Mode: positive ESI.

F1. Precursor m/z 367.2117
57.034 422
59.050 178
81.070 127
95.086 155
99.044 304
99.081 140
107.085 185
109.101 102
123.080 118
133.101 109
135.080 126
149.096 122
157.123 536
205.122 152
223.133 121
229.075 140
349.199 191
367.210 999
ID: No annotation. It comes off at 246 s.

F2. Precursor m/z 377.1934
81.070 58 C6H9+
93.070 50 C7H9+
95.086 74 C7H11+
99.081 48 C6H11O+
107.086 64 C8H11+
121.101 51
123.081 67
125.096 79
127.112 55 C8H15O+
149.096 50 C10H13O+
155.107 82 C9H15O2+
167.107 57 C10H15O2+
183.102 51 C10H15O3+
189.089 96 C10H14NaO2+
211.094 195 C9H16NaO4+
213.112 46 C11H17O4+
341.196 65 C18H29O6+
377.192 999 precursor
ID: The ion is C19H30NaO6+. This ion alone may not settle the call. It comes off at 261 s.

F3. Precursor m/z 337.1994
81.070 241 C6H9+
93.070 159 C7H9+
95.086 217 C7H11+
99.044 149 C5H7O2+
99.080 134
107.086 225 C8H11+
109.065 137 C7H9O+
109.101 263 C8H13+
121.101 164
123.080 149
127.112 154
135.080 153 C9H11O+
147.117 126 C11H15+
149.097 125 C10H13O+
153.091 122 C9H13O2+
167.107 121 C10H15O2+
319.190 256 C19H27O4+
337.198 999 precursor
ID: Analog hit: FA 18:3;O2 | [M+H-H2O]+ | delta +43.9898 | +CO2. Ion formula C19H29O5+. Treat the relationship as a lead only. It comes off at 258 s.

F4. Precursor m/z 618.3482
81.070 142 C6H9+
83.086 75 C6H11+
95.086 133 C7H11+
97.101 253 C7H13+
107.086 84 C8H11+
123.081 421
125.096 425
141.091 131 C8H13O2+
153.091 189 C9H13O2+
171.102 92 C9H15O3+
187.096 153 C9H15O4+
189.112 417 C9H17O4+
227.128 999 C12H19O4+
245.138 74 C12H21O5+
397.222 262 C21H33O7+
413.217 455 C21H33O8+
415.233 80 C21H35O8+
583.312 212 C30H47O11+
ID: The ion is C30H52NO12+. This ion alone may not settle the call. It comes off at 286 s.

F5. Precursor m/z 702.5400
57.070 360 C4H9+
69.070 80 C5H9+
71.086 316 C5H11+
73.065 70 C4H9O+
81.070 45 C6H9+
83.086 63 C6H11+
85.101 236 C6H13+
87.044 114 C4H7O2+
89.060 999 C4H9O2+
95.086 51 C7H11+
97.101 89 C7H13+
111.117 44 C8H15+
117.091 61 C6H13O2+
133.086 465 C6H13O3+
177.112 139 C8H17O4+
184.073 208 C9H12O4+•
339.290 175 C21H39O3+
364.261 44
ID: Likely formula C35H72O12 ([M+NH4]+, ion C35H76NO12+). It comes off at 329 s.
Candidates for C35H72O12 [M+NH4]+, with the chance of each: 0.30 CCCCCCCCCCCCCOCCOCCOCCOCCOCCOCCOCCOCCOCCOCCOCCO | 0.08 CC(C)CCCCCCCCCCOCCOCCOCCOCCOCCOCCOCCOCCOCCOCCOCCO | 0.62 not listed

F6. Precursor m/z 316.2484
67.055 50 C5H7+
69.070 50 C5H9+
71.086 77 C5H11+
81.070 79 C6H9+
83.086 55 C6H11+
93.070 51 C7H9+
95.086 125 C7H11+
97.101 60 C7H13+
99.080 79 C6H11O+
109.101 79 C8H13+
121.101 57
125.096 52
137.096 68 C9H13O+
151.112 113 C10H15O+
155.107 58 C9H15O2+
263.201 324 C17H27O2+
281.211 999 C17H29O3+
282.214 52
ID: The ion is C17H34NO4+. It comes off at 295 s.

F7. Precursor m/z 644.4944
87.044 71 C4H7O2+
89.060 999 C4H9O2+
133.086 626 C6H13O3+
177.112 170 C8H17O4+
459.280 81 C20H43O11+
ID: Likely formula C32H66O11 ([M+NH4]+, ion C32H70NO11+). Likely class: Organooxygen compounds. It comes off at 323 s.
Candidates for C32H66O11 [M+NH4]+, with the chance of each: 0.37 CCCCCCCCCCCCOCCOCCOCCOCCOCCOCCOCCOCCOCCOCCO | 0.06 CC(C)CC(C)CC(CC(C)C)OCCOCCOCCOCCOCCOCCOCCOCCOCCOCCO | 0.04 CCCCCCCCCCC(C)OCCOCCOCCOCCOCCOCCOCCOCCOCCOCCO (in silico) | 0.53 not listed

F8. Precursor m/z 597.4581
57.070 103 C4H9+
71.086 90 C5H11+
85.101 68 C6H13+
87.044 71 C4H7O2+
89.060 999 C4H9O2+
133.086 531 C6H13O3+
177.112 122 C8H17O4+
ID: The ion is C31H65O10+. It comes off at 333 s.

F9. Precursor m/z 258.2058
62.061 79
71.086 382 C5H11+
81.070 182 C6H9+
95.086 171 C7H11+
97.065 121 C6H9O+
97.101 80 C7H13+
99.081 604 C6H11O+
107.086 125 C8H11+
121.101 79
123.080 119
141.091 95 C8H13O2+
142.123 999
160.133 125 C8H18NO2+
187.149 122 C14H19+
205.159 306 C14H21O+
223.170 790 C14H23O2+
240.269 224
241.180 306 C14H25O3+
ID: The ion is C14H28NO3+. It comes off at 285 s.

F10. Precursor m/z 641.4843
57.070 135 C4H9+
71.086 130 C5H11+
85.101 97 C6H13+
87.044 90 C4H7O2+
89.060 999 C4H9O2+
133.086 535 C6H13O3+
177.112 120 C8H17O4+
255.232 102 C16H31O2+
ID: The ion is C33H69O11+. It comes off at 332 s.

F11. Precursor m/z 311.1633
57.070 48 C4H9+
69.070 50 C5H9+
71.086 51 C5H11+
81.070 71 C6H9+
83.086 54 C6H11+
95.086 68 C7H11+
97.101 47 C7H13+
195.117 79 C15H15+
222.104 139 C16H14O+•
223.112 484 C16H15O+
224.117 52
225.128 126 C16H17O+
265.159 897 C19H21O+
266.162 74
267.174 216 C19H23O+
283.169 999 C19H23O2+
284.172 83
311.164 334 precursor
ID: The ion is C20H23O3+. It comes off at 313 s.

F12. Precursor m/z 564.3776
55.055 140 C4H7+
79.055 143 C6H7+
81.070 123 C6H9+
83.086 238 C6H11+
97.101 703 C7H13+
107.086 295 C8H11+
125.096 999
143.107 254 C8H15O2+
153.091 147 C9H13O2+
171.102 135 C9H15O3+
189.112 777 C9H17O4+
217.143 202 C11H21O4+
227.128 359 C12H19O4+
245.138 307 C12H21O5+
359.243 295 C19H35O6+
369.227 348
387.238 626 C20H35O7+
529.343 126
ID: Likely formula C28H50O10 ([M+NH4]+, ion C28H54NO10+). It comes off at 281 s.

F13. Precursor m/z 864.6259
57.070 44 C4H9+
87.044 166 C4H7O2+
89.060 999 C4H9O2+
131.070 50 C6H11O3+
133.086 585 C6H13O3+
177.112 159 C8H17O4+
ID: Likely formula C42H86O16 ([M+NH4]+, ion C42H90NO16+). It comes off at 321 s.
Candidates for C42H86O16 [M+NH4]+, with the chance of each: 0.30 CCCCCCCCCCCCOCCOCCOCCOCCOCCOCCOCCOCCOCCOCCOCCOCCOCCOCCOCCO | 0.70 not listed

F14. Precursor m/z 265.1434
55.055 101 C4H7+
93.070 96 C7H9+
95.086 99 C7H11+
99.044 189 C5H7O2+
101.060 145
107.086 133 C8H11+
109.065 110 C7H9O+
119.086 144 C9H11+
135.081 999 C9H11O+
137.096 128
147.080 144 C10H11O+
165.091 165
183.102 151
187.112 349 C13H15O+
205.123 224 C13H17O2+
229.123 120 C15H17O2+
247.133 366 C15H19O3+
265.143 186 precursor
ID: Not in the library, but it fragments like Rupestonic acid (C=C(C(=O)O)C1CCC(C)C2CC(=O)C(C)=C2C1) offset by +15.9949 = +O. Likely C15H20O4, observed as [M+H]+. The link is tentative. It comes off at 266 s.

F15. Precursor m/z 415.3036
67.055 71 C5H7+
69.070 166 C5H9+
81.070 140 C6H9+
83.086 85 C6H11+
95.086 128 C7H11+
97.065 315 C6H9O+
97.101 121 C7H13+
107.086 70 C8H11+
109.101 99 C8H13+
115.075 98 C6H11O2+
119.086 404 C9H11+
121.101 90
125.060 338 C7H9O2+
125.096 105
135.117 85 C10H15+
143.070 215 C7H11O3+
237.221 99 C16H29O+
415.304 999 precursor
ID: Ion formula probably C23H43O6+. This ion alone may not settle the call. It comes off at 312 s.

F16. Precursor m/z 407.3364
89.060 999
133.086 564
151.097 50 C6H15O4+
177.112 67
195.123 55 C8H19O5+
239.149 253 C10H23O6+
ID: [M+H]+ of Laureth-5 (C22H46O6); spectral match. CCCCCCCCCCCCOCCOCCOCCOCCOCCO Chain isomers are possible. It comes off at 327 s.

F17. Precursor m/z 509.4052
57.070 81 C4H9+
71.086 81 C5H11+
85.101 60 C6H13+
89.060 999
133.086 545
177.112 120
327.201 61 C14H31O8+
ID: Likely formula C27H56O8 ([M+H]+, ion C27H57O8+). It comes off at 333 s.
Candidates for C27H56O8 [M+H]+, with the chance of each: 0.17 CCCCCCCCCCCCCOCCOCCOCCOCCOCCOCCOCCO | 0.08 CCCCCCCCCCCC(C)OCCOCCOCCOCCOCCOCCOCCO (in silico) | 0.04 CC(C)CCCCCCCCCCOCCOCCOCCOCCOCCOCCOCCO | 0.71 not listed

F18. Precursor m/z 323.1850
57.070 660 C4H9+
71.086 311 C5H11+
81.070 351 C6H9+
85.065 715 C5H9O+
93.070 428 C7H9+
95.086 297 C7H11+
99.081 264 C6H11O+
107.086 351 C8H11+
151.076 310 C9H11O2+
153.091 430 C9H13O2+
176.083 372 C11H12O2+•
179.070 348 C10H11O3+
179.107 304 C11H15O2+
221.118 999 C13H17O3+
259.169 877 C17H23O2+
287.164 915 C18H23O3+
305.175 384 C18H25O4+
323.182 366 precursor
ID: The ion is C18H27O5+. This ion alone may not settle the call. It comes off at 292 s.

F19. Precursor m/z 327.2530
57.034 410 C3H5O+
57.070 493 C4H9+
67.055 380 C5H7+
69.070 680 C5H9+
71.050 470 C4H7O+
71.086 373 C5H11+
81.070 871 C6H9+
83.086 633 C6H11+
85.065 438 C5H9O+
95.086 999 C7H11+
97.101 732 C7H13+
99.081 361 C6H11O+
109.101 662 C8H13+
121.101 339
123.117 398 C9H15+
131.086 498
271.227 576
327.253 774 precursor
ID: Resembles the [M+H-H2O]+ spectrum of MG 16:1 (m/z 311.2581); the precursor differs by +O. Ion formula C19H35O4+. Likely change: an extra oxygen (hydroxylated or oxidized form). The link is tentative. It comes off at 300 s.

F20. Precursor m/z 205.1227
83.049 373 C5H7O+
95.086 91 C7H11+
109.065 92 C7H9O+
113.964 116
119.086 62 C9H11+
121.065 63 C8H9O+
121.101 77
123.080 62
135.117 55 C10H15+
145.101 100 C11H13+
147.081 62 C10H11O+
147.116 53 C11H15+
149.060 318 C9H9O2+
159.117 274 C12H15+
163.112 223 C11H15O+
172.089 58 C12H12O+•
187.112 213 C13H15O+
205.123 999 precursor
ID: The ion is C13H17O2+. It comes off at 301 s.

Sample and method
Species: Homo sapiens
MS platform: Q Exactive
Study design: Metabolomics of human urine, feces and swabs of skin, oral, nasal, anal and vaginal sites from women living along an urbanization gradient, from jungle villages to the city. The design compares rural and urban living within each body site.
Material: nasal cavity
Method: C18 positive ESI, Q Exactive
Extract: ethanol-water (9:1)
Clinical group: healthy
Study: Amerindians UrbanizationGradient
MassIVE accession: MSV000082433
